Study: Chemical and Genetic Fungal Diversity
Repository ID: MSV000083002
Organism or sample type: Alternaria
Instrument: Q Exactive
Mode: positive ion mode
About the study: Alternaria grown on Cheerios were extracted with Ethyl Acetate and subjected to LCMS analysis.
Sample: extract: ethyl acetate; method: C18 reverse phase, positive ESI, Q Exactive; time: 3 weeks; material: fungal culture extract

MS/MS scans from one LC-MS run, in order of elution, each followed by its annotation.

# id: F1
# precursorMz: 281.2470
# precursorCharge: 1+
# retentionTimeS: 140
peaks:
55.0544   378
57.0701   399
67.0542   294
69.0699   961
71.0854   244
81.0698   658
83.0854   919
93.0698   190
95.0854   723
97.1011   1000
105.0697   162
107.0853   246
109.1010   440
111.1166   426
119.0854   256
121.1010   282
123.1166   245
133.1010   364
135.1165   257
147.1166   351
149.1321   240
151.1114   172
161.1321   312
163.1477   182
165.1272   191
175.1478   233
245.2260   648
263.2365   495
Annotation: The ion is C18H33O2+. Likely class: Fatty Acyls.
Fragment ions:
- 263.2365 = C18H31O+ (H2O lost)
- 245.2260 = C18H29+ (2 H2O lost)
- 165.1272 = C11H17O+
- 163.1477 = C12H19+
- 151.1114 = C10H15O+
- 149.1321 = C11H17+
- 147.1166 = C11H15+
- 135.1165 = C10H15+
- 133.1010 = C10H13+
- 123.1166 = C9H15+
- 121.1010 = C9H13+
- 119.0854 = C9H11+
- 111.1166 = C8H15+
- 109.1010 = C8H13+
- 107.0853 = C8H11+
- 105.0697 = C8H9+
- 97.1011 = C7H13+
- 95.0854 = C7H11+
- 93.0698 = C7H9+
- 83.0854 = C6H11+
- 81.0698 = C6H9+
- 71.0854 = C5H11+
- 69.0699 = C5H9+
- 67.0542 = C5H7+
- 57.0701 = C4H9+
- 55.0544 = C4H7+

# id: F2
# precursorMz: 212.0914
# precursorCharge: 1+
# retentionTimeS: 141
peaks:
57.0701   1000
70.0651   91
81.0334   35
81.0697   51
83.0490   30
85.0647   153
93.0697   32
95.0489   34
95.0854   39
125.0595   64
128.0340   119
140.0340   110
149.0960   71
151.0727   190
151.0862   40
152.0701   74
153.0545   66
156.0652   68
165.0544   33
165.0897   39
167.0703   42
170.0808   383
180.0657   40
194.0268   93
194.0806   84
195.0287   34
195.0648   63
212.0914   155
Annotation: The ion is C10H14NO4+.
Fragment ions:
- 212.0914 = precursor
- 195.0648 = C10H11O4+ (NH3 lost)
- 194.0806 = C10H12NO3+ (H2O lost)
- 170.0808 = C8H12NO3+ (C2H2O lost)
- 167.0703 = C9H11O3+ (CH3NO lost)
- 156.0652 = C7H10NO3+ (C3H4O lost)
- 153.0545 = C8H9O3+ (C2H5NO lost)
- 152.0701 = C8H10NO2+ (C2H4O2 lost)
- 140.0340 = C6H6NO3+ (C4H8O lost)
- 128.0340 = C5H6NO3+ (C5H8O lost)
- 125.0595 = C7H9O2+ (C3H5NO2 lost)
- 85.0647 = C5H9O+
- 81.0697 = C6H9+
- 70.0651 = C4H8N+
- 57.0701 = C4H9+

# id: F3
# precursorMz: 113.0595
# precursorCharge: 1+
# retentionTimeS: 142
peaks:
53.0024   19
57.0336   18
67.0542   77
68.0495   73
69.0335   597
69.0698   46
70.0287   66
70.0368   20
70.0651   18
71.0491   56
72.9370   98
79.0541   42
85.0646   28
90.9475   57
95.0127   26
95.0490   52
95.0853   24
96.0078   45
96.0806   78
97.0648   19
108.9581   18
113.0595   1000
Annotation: The ion is C6H9O2+.
Structure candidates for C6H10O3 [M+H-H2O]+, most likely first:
- (Hydroxyethyl)methacrylate, C=C(C)C(=O)OCCO, p=14%
- not listed, p=86%
Fragment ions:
- 113.0595 = precursor
- 95.0490 = C6H7O+ (H2O lost)
- 85.0646 = C5H9O+ (CO lost)
- 71.0491 = C4H7O+ (C2H2O lost)
- 69.0698 = C5H9+ (CO2 lost)
- 69.0335 = C4H5O+ (C2H4O lost)
- 67.0542 = C5H7+ (CH2O2 lost)

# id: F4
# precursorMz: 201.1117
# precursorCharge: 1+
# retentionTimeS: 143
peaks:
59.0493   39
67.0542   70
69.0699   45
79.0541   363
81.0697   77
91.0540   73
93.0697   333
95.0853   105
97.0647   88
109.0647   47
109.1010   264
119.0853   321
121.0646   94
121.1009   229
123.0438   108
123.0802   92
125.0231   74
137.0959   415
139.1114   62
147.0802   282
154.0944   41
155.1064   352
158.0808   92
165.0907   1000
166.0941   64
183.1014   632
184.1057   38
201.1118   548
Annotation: The ion is C10H17O4+.
Fragment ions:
- 201.1118 = precursor
- 183.1014 = C10H15O3+ (H2O lost)
- 165.0907 = C10H13O2+ (2 H2O lost)
- 155.1064 = C9H15O2+ (CH2O2 lost)
- 147.0802 = C10H11O+ (3 H2O lost)
- 139.1114 = C9H15O+ (CH2O3 lost)
- 137.0959 = C9H13O+ (CH2O2 + H2O lost)
- 123.0802 = C8H11O+ (C2H6O3 lost)
- 123.0438 = C7H7O2+ (C3H10O2 lost)
- 121.1009 = C9H13+ (CH4O4 lost)
- 121.0646 = C8H9O+ (C2H8O3 lost)
- 119.0853 = C9H11+ (CH6O4 lost)
- 109.1010 = C8H13+ (C2H4O4 lost)
- 109.0647 = C7H9O+ (C3H8O3 lost)
- 97.0647 = C6H9O+
- 95.0853 = C7H11+
- 93.0697 = C7H9+
- 91.0540 = C7H7+
- 81.0697 = C6H9+
- 79.0541 = C6H7+
- 69.0699 = C5H9+
- 67.0542 = C5H7+

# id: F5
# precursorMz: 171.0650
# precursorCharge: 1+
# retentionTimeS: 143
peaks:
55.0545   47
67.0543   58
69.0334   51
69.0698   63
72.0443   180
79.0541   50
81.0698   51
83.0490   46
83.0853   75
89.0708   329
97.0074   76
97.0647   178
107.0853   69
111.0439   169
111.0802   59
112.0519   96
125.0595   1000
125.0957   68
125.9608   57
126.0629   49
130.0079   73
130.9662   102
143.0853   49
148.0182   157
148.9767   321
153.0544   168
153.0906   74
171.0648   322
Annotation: Ion C8H11O4+, likely [M+H]+ of C8H10O4; structure open.
Structure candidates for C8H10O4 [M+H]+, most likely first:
- Penicillic acid, C=C(C)C(=O)C(=CC(=O)O)OC, p=15%
- 5-hydroxy-4-methoxy-5-prop-1-en-2-ylfuran-2-one, C=C(C)C1(O)OC(=O)C=C1OC, p=6%
- not listed, p=79%
Fragment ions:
- 171.0648 = precursor
- 153.0544 = C8H9O3+ (H2O lost)
- 125.0595 = C7H9O2+ (CH2O2 lost)
- 111.0439 = C6H7O2+ (C2H4O2 lost)
- 97.0647 = C6H9O+ (C2H2O3 lost)
- 83.0853 = C6H11+ (C2O4 lost)
- 83.0490 = C5H7O+ (C3H4O3 lost)
- 81.0698 = C6H9+ (C2H2O4 lost)
- 79.0541 = C6H7+ (C2H4O4 lost)
- 69.0698 = C5H9+
- 69.0334 = C4H5O+
- 67.0543 = C5H7+
- 55.0545 = C4H7+

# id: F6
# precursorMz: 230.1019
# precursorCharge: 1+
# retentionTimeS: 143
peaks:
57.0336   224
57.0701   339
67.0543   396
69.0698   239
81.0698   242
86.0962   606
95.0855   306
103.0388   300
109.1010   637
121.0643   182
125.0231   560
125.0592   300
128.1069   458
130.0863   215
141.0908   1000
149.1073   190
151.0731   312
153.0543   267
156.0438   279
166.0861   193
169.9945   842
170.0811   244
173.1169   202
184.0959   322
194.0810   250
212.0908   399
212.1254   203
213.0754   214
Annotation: The ion is C10H16NO5+.
Fragment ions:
- 213.0754 = C10H13O5+ (NH3 lost)
- 212.0908 = C10H14NO4+ (H2O lost)
- 194.0810 = C10H12NO3+ (2 H2O lost)
- 184.0959 = C9H14NO3+ (CH2O2 lost)
- 170.0811 = C8H12NO3+ (C2H4O2 lost)
- 166.0861 = C9H12NO2+ (CH2O2 + H2O lost)
- 153.0543 = C8H9O3+ (C2H7NO2 lost)
- 141.0908 = C8H13O2+ (C2H3NO3 lost)
- 130.0863 = C6H12NO2+
- 128.1069 = C7H14NO+
- 125.0592 = C7H9O2+
- 125.0231 = C6H5O3+
- 121.0643 = C8H9O+
- 109.1010 = C8H13+
- 103.0388 = C4H7O3+
- 95.0855 = C7H11+
- 86.0962 = C5H12N+
- 81.0698 = C6H9+
- 69.0698 = C5H9+
- 67.0543 = C5H7+
- 57.0701 = C4H9+
- 57.0336 = C3H5O+

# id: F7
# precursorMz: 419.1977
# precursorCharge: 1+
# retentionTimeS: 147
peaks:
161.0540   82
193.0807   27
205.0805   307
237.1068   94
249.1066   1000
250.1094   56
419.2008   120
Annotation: Unknown.

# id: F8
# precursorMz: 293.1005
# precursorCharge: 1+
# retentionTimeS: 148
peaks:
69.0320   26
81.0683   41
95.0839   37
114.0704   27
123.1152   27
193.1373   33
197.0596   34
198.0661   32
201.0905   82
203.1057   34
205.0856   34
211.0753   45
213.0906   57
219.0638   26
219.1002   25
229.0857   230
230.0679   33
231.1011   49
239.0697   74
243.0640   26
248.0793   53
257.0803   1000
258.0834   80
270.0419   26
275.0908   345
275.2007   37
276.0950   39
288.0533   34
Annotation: Tentative: Altenuene (C15H16O6, [M+H]+), COc1cc(O)c2c(c1)C1=CC(O)C(O)CC1(C)OC2=O, or a close isomer.
Fragment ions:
- 275.0908 = C15H15O5+ (H2O lost)
- 257.0803 = C15H13O4+ (2 H2O lost)
- 239.0697 = C15H11O3+ (3 H2O lost)
- 231.1011 = C14H15O3+ (CH2O3 lost)
- 229.0857 = C14H13O3+ (CH2O2 + H2O lost)
- 213.0906 = C14H13O2+ (CH4O4 lost)
- 211.0753 = C14H11O2+ (CH6O4 lost)
- 203.1057 = C13H15O2+ (C2H2O4 lost)
- 201.0905 = C13H13O2+ (C2H4O4 lost)

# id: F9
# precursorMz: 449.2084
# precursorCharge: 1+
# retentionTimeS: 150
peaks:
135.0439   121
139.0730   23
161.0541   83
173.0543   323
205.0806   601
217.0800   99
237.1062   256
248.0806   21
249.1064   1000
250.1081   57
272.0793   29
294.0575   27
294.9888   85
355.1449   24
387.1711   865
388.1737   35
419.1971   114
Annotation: No confident match or formula.

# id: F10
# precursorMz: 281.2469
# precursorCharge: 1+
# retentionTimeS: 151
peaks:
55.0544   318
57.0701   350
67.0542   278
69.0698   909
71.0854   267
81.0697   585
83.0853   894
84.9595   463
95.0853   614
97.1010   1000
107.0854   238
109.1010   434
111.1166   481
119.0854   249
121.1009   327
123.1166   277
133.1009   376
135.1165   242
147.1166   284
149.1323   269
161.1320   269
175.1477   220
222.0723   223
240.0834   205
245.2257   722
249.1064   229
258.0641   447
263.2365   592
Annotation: The ion is C18H33O2+.
Fragment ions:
- 263.2365 = C18H31O+ (H2O lost)
- 245.2257 = C18H29+ (2 H2O lost)
- 149.1323 = C11H17+
- 147.1166 = C11H15+
- 135.1165 = C10H15+
- 133.1009 = C10H13+
- 123.1166 = C9H15+
- 121.1009 = C9H13+
- 119.0854 = C9H11+
- 111.1166 = C8H15+
- 109.1010 = C8H13+
- 107.0854 = C8H11+
- 97.1010 = C7H13+
- 95.0853 = C7H11+
- 83.0853 = C6H11+
- 81.0697 = C6H9+
- 71.0854 = C5H11+
- 69.0698 = C5H9+
- 67.0542 = C5H7+
- 57.0701 = C4H9+
- 55.0544 = C4H7+

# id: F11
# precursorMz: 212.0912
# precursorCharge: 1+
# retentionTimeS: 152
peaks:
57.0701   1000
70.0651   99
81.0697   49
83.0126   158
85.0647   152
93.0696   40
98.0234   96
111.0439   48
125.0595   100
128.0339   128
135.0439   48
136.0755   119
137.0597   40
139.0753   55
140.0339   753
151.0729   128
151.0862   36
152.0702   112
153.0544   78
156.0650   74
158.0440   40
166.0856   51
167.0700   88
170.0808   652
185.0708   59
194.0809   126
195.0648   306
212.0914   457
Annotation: The ion is C10H14NO4+.
Fragment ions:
- 212.0914 = precursor
- 195.0648 = C10H11O4+ (NH3 lost)
- 194.0809 = C10H12NO3+ (H2O lost)
- 170.0808 = C8H12NO3+ (C2H2O lost)
- 167.0700 = C9H11O3+ (CH3NO lost)
- 166.0856 = C9H12NO2+ (CH2O2 lost)
- 158.0440 = C6H8NO4+ (C4H6 lost)
- 156.0650 = C7H10NO3+ (C3H4O lost)
- 153.0544 = C8H9O3+ (C2H5NO lost)
- 152.0702 = C8H10NO2+ (C2H4O2 lost)
- 140.0339 = C6H6NO3+ (C4H8O lost)
- 139.0753 = C8H11O2+ (C2H3NO2 lost)
- 137.0597 = C8H9O2+ (C2H5NO2 lost)
- 136.0755 = C8H10NO+ (C2H4O3 lost)
- 135.0439 = C8H7O2+ (C2H7NO2 lost)
- 128.0339 = C5H6NO3+ (C5H8O lost)
- 125.0595 = C7H9O2+ (C3H5NO2 lost)
- 111.0439 = C6H7O2+
- 98.0234 = C4H4NO2+
- 85.0647 = C5H9O+
- 83.0126 = C4H3O2+
- 81.0697 = C6H9+
- 70.0651 = C4H8N+
- 57.0701 = C4H9+

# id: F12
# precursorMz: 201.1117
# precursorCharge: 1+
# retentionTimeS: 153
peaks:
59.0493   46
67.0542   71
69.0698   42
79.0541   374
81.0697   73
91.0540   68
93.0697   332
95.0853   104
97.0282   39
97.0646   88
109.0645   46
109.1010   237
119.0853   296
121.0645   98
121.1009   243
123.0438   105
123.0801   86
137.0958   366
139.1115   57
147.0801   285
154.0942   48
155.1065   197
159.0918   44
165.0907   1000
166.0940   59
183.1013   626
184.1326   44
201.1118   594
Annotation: The ion is C10H17O4+.
Fragment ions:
- 201.1118 = precursor
- 183.1013 = C10H15O3+ (H2O lost)
- 165.0907 = C10H13O2+ (2 H2O lost)
- 155.1065 = C9H15O2+ (CH2O2 lost)
- 147.0801 = C10H11O+ (3 H2O lost)
- 139.1115 = C9H15O+ (CH2O3 lost)
- 137.0958 = C9H13O+ (CH2O2 + H2O lost)
- 123.0801 = C8H11O+ (C2H6O3 lost)
- 123.0438 = C7H7O2+ (C3H10O2 lost)
- 121.1009 = C9H13+ (CH4O4 lost)
- 121.0645 = C8H9O+ (C2H8O3 lost)
- 119.0853 = C9H11+ (CH6O4 lost)
- 109.1010 = C8H13+ (C2H4O4 lost)
- 109.0645 = C7H9O+ (C3H8O3 lost)
- 97.0646 = C6H9O+
- 95.0853 = C7H11+
- 93.0697 = C7H9+
- 91.0540 = C7H7+
- 81.0697 = C6H9+
- 79.0541 = C6H7+
- 69.0698 = C5H9+
- 67.0542 = C5H7+
- 59.0493 = C3H7O+

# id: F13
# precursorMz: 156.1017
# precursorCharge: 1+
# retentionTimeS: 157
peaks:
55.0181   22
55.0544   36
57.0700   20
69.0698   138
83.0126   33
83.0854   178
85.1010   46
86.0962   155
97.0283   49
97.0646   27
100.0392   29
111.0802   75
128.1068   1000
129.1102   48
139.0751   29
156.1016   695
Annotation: The ion is C8H14NO2+.
Fragment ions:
- 156.1016 = precursor
- 128.1068 = C7H14NO+ (CO lost)
- 111.0802 = C7H11O+ (CH3NO lost)
- 97.0283 = C5H5O2+ (C3H9N lost)
- 86.0962 = C5H12N+ (C3H2O2 lost)
- 85.1010 = C6H13+ (C2HNO2 lost)
- 83.0854 = C6H11+ (C2H3NO2 lost)
- 69.0698 = C5H9+ (C3H5NO2 lost)

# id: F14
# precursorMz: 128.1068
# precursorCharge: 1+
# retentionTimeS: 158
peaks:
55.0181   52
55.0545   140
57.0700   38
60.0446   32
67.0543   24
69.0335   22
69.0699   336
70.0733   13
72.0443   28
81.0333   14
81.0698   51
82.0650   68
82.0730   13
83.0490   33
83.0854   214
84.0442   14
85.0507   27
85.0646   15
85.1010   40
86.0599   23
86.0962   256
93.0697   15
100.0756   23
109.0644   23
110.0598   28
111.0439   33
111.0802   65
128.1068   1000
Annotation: The ion is C7H14NO+.
Fragment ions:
- 128.1068 = precursor
- 111.0802 = C7H11O+ (NH3 lost)
- 100.0756 = C5H10NO+ (C2H4 lost)
- 93.0697 = C7H9+ (H2O + NH3 lost)
- 86.0962 = C5H12N+ (C2H2O lost)
- 86.0599 = C4H8NO+ (C3H6 lost)
- 85.1010 = C6H13+ (HNCO lost)
- 85.0646 = C5H9O+ (C2H5N lost)
- 84.0442 = C4H6NO+ (C3H8 lost)
- 83.0854 = C6H11+ (CH3NO lost)
- 83.0490 = C5H7O+ (C2H7N lost)
- 82.0650 = C5H8N+ (C2H6O lost)
- 81.0698 = C6H9+ (CH5NO lost)
- 72.0443 = C3H6NO+ (C4H8 lost)
- 69.0699 = C5H9+ (C2H5NO lost)
- 69.0335 = C4H5O+ (C3H9N lost)
- 67.0543 = C5H7+ (C2H7NO lost)
- 60.0446 = C2H6NO+ (C5H8 lost)
- 57.0700 = C4H9+ (C3H5NO lost)
- 55.0545 = C4H7+ (C3H7NO lost)
- 55.0181 = C3H3O+ (C4H11N lost)

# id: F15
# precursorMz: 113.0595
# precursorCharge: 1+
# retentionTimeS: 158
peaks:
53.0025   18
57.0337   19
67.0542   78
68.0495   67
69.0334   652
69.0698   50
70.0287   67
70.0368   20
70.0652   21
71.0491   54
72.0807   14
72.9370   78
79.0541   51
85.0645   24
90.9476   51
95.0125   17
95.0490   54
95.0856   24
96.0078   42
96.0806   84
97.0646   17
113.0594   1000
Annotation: The ion is C6H9O2+.
Structure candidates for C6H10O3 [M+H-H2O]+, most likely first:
- (Hydroxyethyl)methacrylate, C=C(C)C(=O)OCCO, p=14%
- not listed, p=86%
Fragment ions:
- 113.0594 = precursor
- 95.0490 = C6H7O+ (H2O lost)
- 71.0491 = C4H7O+ (C2H2O lost)
- 69.0698 = C5H9+ (CO2 lost)
- 69.0334 = C4H5O+ (C2H4O lost)
- 67.0542 = C5H7+ (CH2O2 lost)

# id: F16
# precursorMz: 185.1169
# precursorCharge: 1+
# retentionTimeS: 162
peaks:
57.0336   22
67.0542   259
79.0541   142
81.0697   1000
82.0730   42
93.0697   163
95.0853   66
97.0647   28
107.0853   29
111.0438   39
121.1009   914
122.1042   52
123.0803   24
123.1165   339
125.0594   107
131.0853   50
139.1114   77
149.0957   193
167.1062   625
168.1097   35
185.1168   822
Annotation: The ion is C10H17O3+.
Fragment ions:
- 185.1168 = precursor
- 167.1062 = C10H15O2+ (H2O lost)
- 149.0957 = C10H13O+ (2 H2O lost)
- 139.1114 = C9H15O+ (CH2O2 lost)
- 131.0853 = C10H11+ (3 H2O lost)
- 125.0594 = C7H9O2+ (C3H8O lost)
- 123.1165 = C9H15+ (CH2O3 lost)
- 121.1009 = C9H13+ (CH2O2 + H2O lost)
- 95.0853 = C7H11+ (C3H6O3 lost)
- 93.0697 = C7H9+ (C3H8O3 lost)
- 81.0697 = C6H9+
- 79.0541 = C6H7+
- 67.0542 = C5H7+

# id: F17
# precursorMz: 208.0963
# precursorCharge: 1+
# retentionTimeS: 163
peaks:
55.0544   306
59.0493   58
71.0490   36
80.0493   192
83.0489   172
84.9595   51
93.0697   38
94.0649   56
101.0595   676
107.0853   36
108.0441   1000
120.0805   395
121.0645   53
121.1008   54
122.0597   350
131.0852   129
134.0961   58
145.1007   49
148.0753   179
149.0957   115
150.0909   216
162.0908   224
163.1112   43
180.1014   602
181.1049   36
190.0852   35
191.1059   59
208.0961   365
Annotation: The ion is C11H14NO3+.
Fragment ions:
- 208.0961 = precursor
- 180.1014 = C10H14NO2+ (CO lost)
- 162.0908 = C10H12NO+ (CH2O2 lost)
- 150.0909 = C9H12NO+ (C2H2O2 lost)
- 149.0957 = C10H13O+ (CHNO2 lost)
- 148.0753 = C9H10NO+ (C2H4O2 lost)
- 134.0961 = C9H12N+ (C2H2O3 lost)
- 131.0852 = C10H11+ (CH3NO3 lost)
- 122.0597 = C7H8NO+ (C4H6O2 lost)
- 121.1008 = C9H13+ (C2HNO3 lost)
- 121.0645 = C8H9O+ (C3H5NO2 lost)
- 120.0805 = C8H10N+ (C3H4O3 lost)
- 108.0441 = C6H6NO+
- 101.0595 = C5H9O2+
- 94.0649 = C6H8N+
- 83.0489 = C5H7O+
- 80.0493 = C5H6N+
- 59.0493 = C3H7O+
- 55.0544 = C4H7+

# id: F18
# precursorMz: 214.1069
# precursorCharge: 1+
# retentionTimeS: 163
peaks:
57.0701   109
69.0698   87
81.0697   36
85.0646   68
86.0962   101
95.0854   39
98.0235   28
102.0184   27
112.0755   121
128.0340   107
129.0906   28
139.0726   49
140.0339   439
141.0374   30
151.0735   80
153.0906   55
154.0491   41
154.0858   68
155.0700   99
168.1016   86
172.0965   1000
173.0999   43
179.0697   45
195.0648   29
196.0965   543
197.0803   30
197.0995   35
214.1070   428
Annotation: Ion C10H16NO4+, likely [M+H]+ of C10H15NO4; structure open.
Fragment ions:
- 214.1070 = precursor
- 196.0965 = C10H14NO3+ (H2O lost)
- 179.0697 = C10H11O3+ (H2O + NH3 lost)
- 172.0965 = C8H14NO3+ (C2H2O lost)
- 168.1016 = C9H14NO2+ (CH2O2 lost)
- 155.0700 = C8H11O3+ (C2H5NO lost)
- 154.0858 = C8H12NO2+ (C2H4O2 lost)
- 154.0491 = C7H8NO3+ (C3H8O lost)
- 153.0906 = C9H13O2+ (CH3NO2 lost)
- 140.0339 = C6H6NO3+ (C4H10O lost)
- 128.0340 = C5H6NO3+ (C5H10O lost)
- 112.0755 = C6H10NO+
- 86.0962 = C5H12N+
- 85.0646 = C5H9O+
- 69.0698 = C5H9+
- 57.0701 = C4H9+

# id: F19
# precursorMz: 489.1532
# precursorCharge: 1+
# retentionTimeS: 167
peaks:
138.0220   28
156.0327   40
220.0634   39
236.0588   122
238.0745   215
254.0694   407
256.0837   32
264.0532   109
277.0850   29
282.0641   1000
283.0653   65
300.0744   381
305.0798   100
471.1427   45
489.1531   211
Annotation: Unassigned.

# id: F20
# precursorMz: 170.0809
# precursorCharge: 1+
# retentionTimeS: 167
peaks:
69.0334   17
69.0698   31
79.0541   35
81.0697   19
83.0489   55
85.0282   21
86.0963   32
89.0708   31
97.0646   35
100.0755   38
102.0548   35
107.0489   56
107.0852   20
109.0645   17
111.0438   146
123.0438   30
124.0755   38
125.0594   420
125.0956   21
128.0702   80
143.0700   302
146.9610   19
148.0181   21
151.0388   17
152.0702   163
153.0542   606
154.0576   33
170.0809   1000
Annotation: The ion is C8H12NO3+.
Fragment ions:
- 170.0809 = precursor
- 153.0542 = C8H9O3+ (NH3 lost)
- 152.0702 = C8H10NO2+ (H2O lost)
- 143.0700 = C7H11O3+ (HCN lost)
- 128.0702 = C6H10NO2+ (C2H2O lost)
- 125.0594 = C7H9O2+ (CH3NO lost)
- 124.0755 = C7H10NO+ (CH2O2 lost)
- 123.0438 = C7H7O2+ (CH5NO lost)
- 111.0438 = C6H7O2+ (C2H5NO lost)
- 107.0489 = C7H7O+ (CH5NO2 lost)
- 102.0548 = C4H8NO2+ (C4H4O lost)
- 100.0755 = C5H10NO+ (C3H2O2 lost)
- 97.0646 = C6H9O+ (C2H3NO2 lost)
- 86.0963 = C5H12N+ (C3O3 lost)
- 83.0489 = C5H7O+ (C3H5NO2 lost)
- 79.0541 = C6H7+ (C2H5NO3 lost)
- 69.0698 = C5H9+

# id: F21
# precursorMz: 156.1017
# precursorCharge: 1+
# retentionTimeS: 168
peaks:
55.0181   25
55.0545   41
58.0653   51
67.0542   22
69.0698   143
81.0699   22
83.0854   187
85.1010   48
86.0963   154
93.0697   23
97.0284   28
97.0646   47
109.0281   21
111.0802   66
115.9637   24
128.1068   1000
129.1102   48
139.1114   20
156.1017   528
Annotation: Ion C8H14NO2+, likely [M+H]+ of C8H13NO2; structure open.
Structure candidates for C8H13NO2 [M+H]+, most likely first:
- Bemegride, CCC1(C)CC(=O)NC(=O)C1, p=9%
- 3-hydroxy-2-(2-methylpropyl)-1,2-dihydropyrrol-5-one, CC(C)CC1NC(=O)C=C1O, p=9%
- 3-butan-2-ylpyrrolidine-2,5-dione, CCC(C)C1CC(=O)NC1=O, p=9%
- not listed, p=73%
Fragment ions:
- 156.1017 = precursor
- 128.1068 = C7H14NO+ (CO lost)
- 111.0802 = C7H11O+ (CH3NO lost)
- 97.0646 = C6H9O+ (C2H5NO lost)
- 86.0963 = C5H12N+ (C3H2O2 lost)
- 85.1010 = C6H13+ (C2HNO2 lost)
- 83.0854 = C6H11+ (C2H3NO2 lost)
- 69.0698 = C5H9+ (C3H5NO2 lost)
- 58.0653 = C3H8N+ (C5H6O2 lost)
- 55.0545 = C4H7+

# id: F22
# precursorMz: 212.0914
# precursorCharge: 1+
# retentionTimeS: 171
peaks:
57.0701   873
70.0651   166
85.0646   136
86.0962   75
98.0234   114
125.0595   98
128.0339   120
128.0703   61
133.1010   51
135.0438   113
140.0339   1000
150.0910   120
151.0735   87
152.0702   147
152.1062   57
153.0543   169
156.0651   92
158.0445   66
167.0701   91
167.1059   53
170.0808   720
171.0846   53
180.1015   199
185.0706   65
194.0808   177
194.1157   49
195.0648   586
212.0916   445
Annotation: The ion is C10H14NO4+.
Fragment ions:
- 212.0916 = precursor
- 195.0648 = C10H11O4+ (NH3 lost)
- 194.0808 = C10H12NO3+ (H2O lost)
- 170.0808 = C8H12NO3+ (C2H2O lost)
- 167.0701 = C9H11O3+ (CH3NO lost)
- 158.0445 = C6H8NO4+ (C4H6 lost)
- 156.0651 = C7H10NO3+ (C3H4O lost)
- 153.0543 = C8H9O3+ (C2H5NO lost)
- 152.0702 = C8H10NO2+ (C2H4O2 lost)
- 150.0910 = C9H12NO+ (CH2O3 lost)
- 140.0339 = C6H6NO3+ (C4H8O lost)
- 135.0438 = C8H7O2+ (C2H7NO2 lost)
- 128.0703 = C6H10NO2+ (C4H4O2 lost)
- 128.0339 = C5H6NO3+ (C5H8O lost)
- 125.0595 = C7H9O2+ (C3H5NO2 lost)
- 98.0234 = C4H4NO2+
- 85.0646 = C5H9O+
- 70.0651 = C4H8N+
- 57.0701 = C4H9+
